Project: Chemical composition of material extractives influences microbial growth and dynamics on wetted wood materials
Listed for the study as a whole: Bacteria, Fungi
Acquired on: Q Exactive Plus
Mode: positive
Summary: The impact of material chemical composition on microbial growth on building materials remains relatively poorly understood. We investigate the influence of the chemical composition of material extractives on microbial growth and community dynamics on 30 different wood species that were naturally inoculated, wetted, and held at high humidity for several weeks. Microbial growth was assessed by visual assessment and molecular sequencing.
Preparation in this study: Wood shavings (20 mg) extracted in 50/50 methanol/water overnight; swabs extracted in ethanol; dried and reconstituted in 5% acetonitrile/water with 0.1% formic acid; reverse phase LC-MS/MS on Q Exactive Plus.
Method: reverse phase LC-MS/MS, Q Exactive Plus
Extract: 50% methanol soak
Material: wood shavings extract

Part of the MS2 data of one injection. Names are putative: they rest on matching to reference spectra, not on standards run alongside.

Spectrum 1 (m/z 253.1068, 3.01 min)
{"peak_list": [[69.033, 14, "C4H5O+"], [75.926, 6], [81.033, 12, "C5H5O+"], [95.085, 6, "C7H11+"], [97.028, 8, "C5H5O2+"], [107.049, 14, "C7H7O+"], [119.086, 7, "C9H11+"], [136.046, 6], [137.059, 9, "C8H9O2+"], [140.047, 11, "C7H8O3+•"], [143.048, 8], [145.065, 42, "C10H9O+"], [147.080, 14, "C10H11O+"], [150.027, 9], [153.018, 11, "C7H5O4+"], [155.069, 11, "C8H11O3+"], [161.060, 35, "C10H9O2+"], [163.074, 9, "C10H11O2+"], [167.070, 100, "C9H11O3+"], [173.059, 16, "C11H9O2+"], [175.075, 40, "C11H11O2+"], [179.070, 10, "C10H11O3+"], [191.070, 27, "C11H11O3+"], [203.994, 9], [207.101, 32, "C12H15O3+"], [217.085, 8, "C13H13O3+"], [223.095, 12], [235.096, 16, "C13H15O4+"]]}
Interpretation: Likely formula C13H16O5 ([M+H]+, ion C13H17O5+). (p = 0.84)

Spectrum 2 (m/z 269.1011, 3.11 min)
{"peak_list": [[69.070, 5, "C5H9+"], [73.065, 7, "C4H9O+"], [118.121, 6], [137.060, 8, "C8H9O2+"], [149.061, 13], [151.040, 7, "C8H7O3+"], [153.018, 7, "C7H5O4+"], [155.974, 7], [159.044, 10, "C10H7O2+"], [167.070, 30, "C9H11O3+"], [177.055, 100, "C10H9O3+"], [177.091, 34, "C11H13O2+"], [189.054, 7, "C11H9O3+"], [189.204, 6], [191.034, 27, "C10H7O4+"], [195.102, 63, "C11H15O3+"], [196.106, 9]]}
Interpretation: Likely formula C13H16O6 ([M+H]+, ion C13H17O6+). (p = 0.94).
Chance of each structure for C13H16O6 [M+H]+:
- genipin 10-acetate, COC(=O)C1=COC(O)C2C(COC(C)=O)=CCC12 0.07
- COC(=O)C1=COC(OC(C)=O)C2C(C=O)CCC12 0.07
- other 0.86

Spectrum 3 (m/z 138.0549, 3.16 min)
{"peak_list": [[55.054, 2], [56.942, 4], [56.965, 15], [65.039, 17, "C5H5+"], [67.054, 4, "C5H7+"], [68.997, 2], [69.033, 10, "C4H5O+"], [69.070, 4], [72.937, 4], [79.054, 7, "C6H7+"], [81.070, 13], [82.065, 4, "C5H8N+"], [83.049, 12, "C5H7O+"], [83.085, 2], [84.960, 11], [90.947, 2], [91.054, 12], [93.033, 21, "C6H5O+"], [93.070, 16], [94.041, 2], [95.049, 12, "C6H7O+"], [95.085, 11], [97.064, 7], [109.064, 2], [110.060, 26, "C6H8NO+"], [111.044, 58, "C6H7O2+"], [119.049, 4], [120.044, 18, "C7H6NO+"], [121.028, 10, "C7H5O2+"], [121.064, 5], [121.101, 9], [122.036, 2], [138.055, 100, "C7H8NO2+ (precursor)"]]}
Interpretation: The ion is C7H8NO2+. (p = 0.99)

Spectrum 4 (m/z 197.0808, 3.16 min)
{"peak_list": [[67.054, 4], [73.028, 4], [79.054, 5, "C6H7+"], [81.070, 10, "C6H9+"], [84.938, 4], [85.945, 4], [91.054, 13, "C7H7+"], [93.070, 10, "C7H9+"], [95.085, 14, "C7H11+"], [105.033, 3], [105.070, 11, "C8H9+"], [107.049, 5, "C7H7O+"], [109.028, 4, "C6H5O2+"], [109.065, 29, "C7H9O+"], [113.941, 10], [113.964, 10], [115.964, 4], [119.049, 13, "C8H7O+"], [123.044, 5, "C7H7O2+"], [123.080, 3], [125.060, 5, "C7H9O2+"], [133.029, 11, "C8H5O2+"], [133.065, 17, "C9H9O+"], [137.060, 100, "C8H9O2+"], [137.132, 3], [147.044, 22, "C9H7O2+"], [151.039, 38, "C8H7O3+"], [151.076, 12, "C9H11O2+"], [154.060, 4], [164.079, 5], [165.055, 12, "C9H9O3+"], [173.998, 4], [179.070, 19, "C10H11O3+"], [179.107, 4], [180.065, 4], [197.081, 13, "C10H13O4+ (precursor)"]]}
Interpretation: The ion is C10H13O4+. (p = 1.00)

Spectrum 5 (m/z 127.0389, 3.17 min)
{"peak_list": [[53.039, 1], [67.054, 7], [67.935, 3], [69.033, 3, "C4H5O+"], [69.070, 3], [71.049, 3, "C4H7O+"], [79.054, 5], [80.992, 3], [81.033, 21, "C5H5O+"], [81.070, 19], [83.085, 4], [84.960, 4], [85.065, 4], [85.945, 2], [108.044, 4], [109.028, 40, "C6H5O2+"], [109.065, 6], [109.101, 21], [110.032, 3], [127.039, 100, "C6H7O3+ (precursor)"]]}
Interpretation: The ion is C6H7O3+. May be an in-source fragment. (p = 1.00)

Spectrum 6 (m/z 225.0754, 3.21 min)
{"peak_list": [[69.033, 3], [73.064, 18, "C4H9O+"], [91.054, 5, "C7H7+"], [93.070, 3], [95.049, 12, "C6H7O+"], [95.085, 6, "C7H11+"], [97.968, 6], [98.975, 4], [99.969, 29], [105.033, 6, "C7H5O+"], [113.963, 25], [114.956, 5], [117.980, 15], [123.044, 11, "C7H7O2+"], [137.060, 11, "C8H9O2+"], [137.964, 5], [139.988, 3], [141.958, 25], [143.959, 25], [147.043, 4], [149.023, 26, "C8H5O3+"], [150.026, 49], [150.055, 3], [151.029, 10], [153.054, 3], [155.070, 15, "C8H11O3+"], [161.970, 4], [165.054, 13, "C9H9O3+"], [167.070, 11, "C9H11O3+"], [178.058, 5], [179.034, 4], [179.070, 100, "C10H11O3+"], [183.065, 26, "C9H11O4+"], [193.050, 4], [197.008, 3], [207.066, 16, "C11H11O4+"]]}
Interpretation: Likely formula C11H12O5 ([M+H]+, ion C11H13O5+). (p = 0.94)

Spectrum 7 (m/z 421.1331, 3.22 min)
{"peak_list": [[75.026, 12], [81.989, 4], [93.980, 4], [97.028, 6, "C5H5O2+"], [149.023, 10, "C8H5O3+"], [149.045, 9], [151.039, 7, "C8H7O3+"], [153.018, 10, "C7H5O4+"], [153.054, 5, "C8H9O3+"], [155.070, 9, "C8H11O3+"], [167.034, 31, "C8H7O4+"], [167.070, 10, "C9H11O3+"], [174.128, 5], [181.049, 100, "C9H9O4+"], [204.005, 5], [211.060, 22, "C10H11O5+"], [225.076, 12, "C11H13O5+"], [243.087, 6], [266.175, 6], [290.300, 6], [327.293, 6]]}
Interpretation: The ion is C17H25O12+. (p = 0.97).
Chance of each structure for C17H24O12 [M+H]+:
- COC(=O)C1=COC(OC2OC(CO)C(O)C(O)C2O)C(=CCO)C1C(=O)OC 0.05
- COC(=O)C1=COC(OC2OC(CO)C(O)C(O)C2O)C(C2CO2)C1CC(=O)O 0.05
- other 0.90

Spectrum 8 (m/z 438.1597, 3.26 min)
{"peak_list": [[85.028, 3], [97.028, 8, "C5H5O2+"], [139.039, 4], [149.023, 11, "C8H5O3+"], [153.018, 7, "C7H5O4+"], [153.054, 6, "C8H9O3+"], [155.070, 5, "C8H11O3+"], [163.039, 4], [167.034, 24, "C8H7O4+"], [167.070, 42, "C9H11O3+"], [181.049, 100, "C9H9O4+"], [191.034, 13, "C10H7O4+"], [205.049, 4], [209.044, 9, "C10H9O5+"], [223.059, 7, "C11H11O5+"]]}
Interpretation: The ion is C17H28NO12+. (p = 1.00)

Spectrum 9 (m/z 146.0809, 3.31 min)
{"peak_list": [[55.054, 6, "C4H7+"], [57.033, 12, "C3H5O+"], [59.049, 6, "C3H7O+"], [68.997, 50, "C3HO2+"], [69.033, 11, "C4H5O+"], [71.049, 4], [73.028, 4], [73.065, 6, "C4H9O+"], [75.026, 12], [81.070, 7], [82.065, 15, "C5H8N+"], [83.049, 17, "C5H7O+"], [85.028, 29, "C4H5O2+"], [85.064, 11, "C5H9O+"], [87.044, 4], [91.054, 3], [96.961, 15], [99.044, 12, "C5H7O2+"], [100.075, 100, "C5H10NO+"], [101.023, 20, "C4H5O3+"], [101.060, 19, "C5H9O2+"], [102.037, 4], [103.955, 15], [104.008, 15], [105.954, 23], [106.004, 4], [111.044, 4, "C6H7O2+"], [117.069, 3], [119.049, 5], [122.019, 16], [123.964, 4], [124.015, 12], [128.070, 5, "C6H10NO2+"], [128.951, 26], [129.018, 30], [146.081, 91, "C6H12NO3+ (precursor)"]]}
Interpretation: Likely formula C6H11NO3 ([M+H]+, ion C6H12NO3+). Likely class: Carboxylic acids and derivatives. (p = 0.94)

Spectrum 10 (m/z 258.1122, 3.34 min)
{"peak_list": [[96.044, 9, "C5H6NO+"], [103.054, 10, "C8H7+"], [131.049, 100, "C9H7O+"], [132.052, 4], [163.075, 11, "C10H11O2+"]]}
Interpretation: Ion formula probably C15H16NO3+. (p = 0.89)

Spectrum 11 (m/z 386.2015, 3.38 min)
{"peak_list": [[57.034, 8, "C3H5O+"], [61.029, 4, "C2H5O2+"], [69.033, 24, "C4H5O+"], [73.028, 30, "C3H5O2+"], [85.028, 100, "C4H5O2+"], [97.028, 56, "C5H5O2+"], [109.029, 4, "C6H5O2+"], [115.039, 19, "C5H7O3+"], [117.104, 4], [121.064, 9, "C8H9O+"], [127.039, 43, "C6H7O3+"], [145.050, 21, "C6H9O4+"], [167.071, 4], [178.788, 4], [201.007, 16], [219.017, 8], [339.074, 24]]}
Interpretation: Likely formula C15H28O10 ([M+NH4]+, ion C15H32NO10+). (p = 0.95)

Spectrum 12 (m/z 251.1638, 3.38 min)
{"peak_list": [[59.049, 16, "C3H7O+"], [98.984, 4], [105.033, 6, "C7H5O+"], [119.081, 4], [120.057, 100, "C8H8O+•"], [121.064, 4, "C8H9O+"], [128.149, 3], [149.023, 70], [152.047, 15, "C8H8O3+•"], [156.945, 3], [161.096, 14, "C11H13O+"], [162.099, 31], [163.075, 22, "C10H11O2+"], [177.054, 12]]}
Interpretation: Likely formula C15H22O3 ([M+H]+, ion C15H23O3+). Likely class: Benzene and substituted derivatives. (p = 0.92)

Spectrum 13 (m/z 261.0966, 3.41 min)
{"peak_list": [[85.028, 10, "C4H5O2+"], [91.054, 4], [93.070, 6, "C7H9+"], [95.049, 6, "C6H7O+"], [105.034, 28, "C7H5O+"], [107.049, 3], [119.049, 4, "C8H7O+"], [121.065, 17, "C8H9O+"], [123.044, 16, "C7H7O2+"], [133.055, 3], [137.059, 11, "C8H9O2+"], [151.039, 58, "C8H7O3+"], [152.043, 3], [165.055, 11, "C9H9O3+"], [169.049, 36, "C8H9O4+"], [178.027, 3], [179.028, 11], [179.070, 5, "C10H11O3+"], [183.066, 17, "C9H11O4+"], [194.996, 5], [211.060, 100, "C10H11O5+"], [212.063, 3], [213.005, 4], [229.070, 5, "C10H13O6+"]]}
Interpretation: The ion is C11H17O7+. (p = 1.00)

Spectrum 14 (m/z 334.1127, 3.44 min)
{"peak_list": [[85.028, 10, "C4H5O2+"], [101.128, 5], [121.065, 20, "C8H9O+"], [133.112, 6], [137.023, 54, "C7H5O3+"], [137.059, 13, "C8H9O2+"], [150.063, 6], [153.018, 24, "C7H5O4+"], [155.034, 100, "C7H7O4+"], [155.071, 8, "C8H11O3+"], [167.070, 8, "C9H11O3+"], [202.952, 5], [225.076, 6, "C11H13O5+"]]}
Interpretation: The ion is C13H20NO9+. (p = 0.99)

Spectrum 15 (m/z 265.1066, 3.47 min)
{"peak_list": [[97.028, 16, "C5H5O2+"], [121.065, 10, "C8H9O+"], [129.069, 4, "C10H9+"], [131.049, 4], [131.085, 9, "C10H11+"], [133.065, 6, "C9H9O+"], [141.070, 4], [145.065, 14, "C10H9O+"], [151.075, 43, "C9H11O2+"], [155.085, 4, "C12H11+"], [157.064, 25, "C11H9O+"], [159.080, 64, "C11H11O+"], [169.065, 16, "C12H9O+"], [171.080, 17, "C12H11O+"], [173.060, 5, "C11H9O2+"], [173.097, 4, "C12H13O+"], [175.075, 49, "C11H11O2+"], [177.091, 25, "C11H13O2+"], [183.080, 17, "C13H11O+"], [185.059, 17, "C12H9O2+"], [187.075, 54, "C12H11O2+"], [199.075, 21, "C13H11O2+"], [201.091, 15, "C13H13O2+"], [203.070, 6, "C12H11O3+"], [205.086, 6, "C12H13O3+"], [211.075, 11, "C14H11O2+"], [217.086, 100, "C13H13O3+"], [217.106, 5], [218.090, 6], [229.086, 40, "C14H13O3+"], [235.096, 30, "C13H15O4+"], [247.096, 19, "C14H15O4+"]]}
Interpretation: The ion is C14H17O5+. (p = 0.99)

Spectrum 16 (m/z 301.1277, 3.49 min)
{"peak_list": [[57.034, 3, "C3H5O+"], [61.029, 9, "C2H5O2+"], [69.033, 16, "C4H5O+"], [81.034, 9, "C5H5O+"], [85.028, 90, "C4H5O2+"], [97.028, 25, "C5H5O2+"], [99.044, 7, "C5H7O2+"], [109.028, 9, "C6H5O2+"], [121.064, 100, "C8H9O+"], [122.068, 7], [127.039, 17, "C6H7O3+"], [145.050, 6, "C6H9O4+"], [145.064, 12, "C10H9O+"], [151.075, 11, "C9H11O2+"], [157.065, 8, "C11H9O+"], [159.080, 35, "C11H11O+"], [163.076, 3, "C10H11O2+"], [169.065, 6, "C12H9O+"], [171.080, 6, "C12H11O+"], [175.075, 19, "C11H11O2+"], [179.071, 8, "C10H11O3+"], [183.080, 10, "C13H11O+"], [185.060, 11, "C12H9O2+"], [187.075, 81, "C12H11O2+"], [201.091, 3, "C13H13O2+"], [203.070, 6], [205.086, 23, "C12H13O3+"], [217.085, 17, "C13H13O3+"], [229.085, 11, "C14H13O3+"], [235.097, 3], [247.097, 3]]}
Interpretation: Formula C14H20O7, ion [M+H]+. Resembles Salidroside (OCC1OC(OCCc2ccc(O)cc2)C(O)C(O)C1O) but not peak for peak; possibly an isomer. Belongs to Organic oxygen compounds / Organooxygen compounds.

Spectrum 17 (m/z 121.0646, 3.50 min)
{"peak_list": [[77.038, 10, "C6H5+"], [79.054, 2, "C6H7+"], [84.960, 8], [91.054, 29, "C7H7+"], [92.057, 3], [93.070, 44, "C7H9+"], [94.073, 2], [95.049, 11, "C6H7O+"], [103.054, 29, "C8H7+"], [104.008, 2], [104.057, 2], [121.065, 100, "C8H9O+ (precursor)"]]}
Interpretation: The ion is C8H9O+. (p = 1.00) May be an in-source fragment of 14.

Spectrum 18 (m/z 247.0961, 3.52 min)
{"peak_list": [[59.049, 4], [73.005, 5], [81.033, 21, "C5H5O+"], [114.091, 12], [121.065, 11, "C8H9O+"], [133.064, 11, "C9H9O+"], [137.060, 31, "C8H9O2+"], [141.069, 5, "C11H9+"], [147.044, 21, "C9H7O2+"], [151.075, 100, "C9H11O2+"], [155.085, 8, "C12H11+"], [157.065, 25, "C11H9O+"], [159.080, 30, "C11H11O+"], [171.080, 43, "C12H11O+"], [175.075, 5, "C11H11O2+"], [179.070, 48, "C10H11O3+"], [183.080, 11, "C13H11O+"], [185.059, 11, "C12H9O2+"], [187.076, 11, "C12H11O2+"], [189.090, 8, "C12H13O2+"], [195.066, 7, "C10H11O4+"], [200.232, 5], [201.091, 34, "C13H13O2+"], [211.075, 8, "C14H11O2+"], [217.086, 6, "C13H13O3+"], [229.085, 20, "C14H13O3+"], [244.219, 5], [247.095, 6, "C14H15O4+ (precursor)"]]}
Interpretation: The ion is C14H15O4+. (p = 1.00)
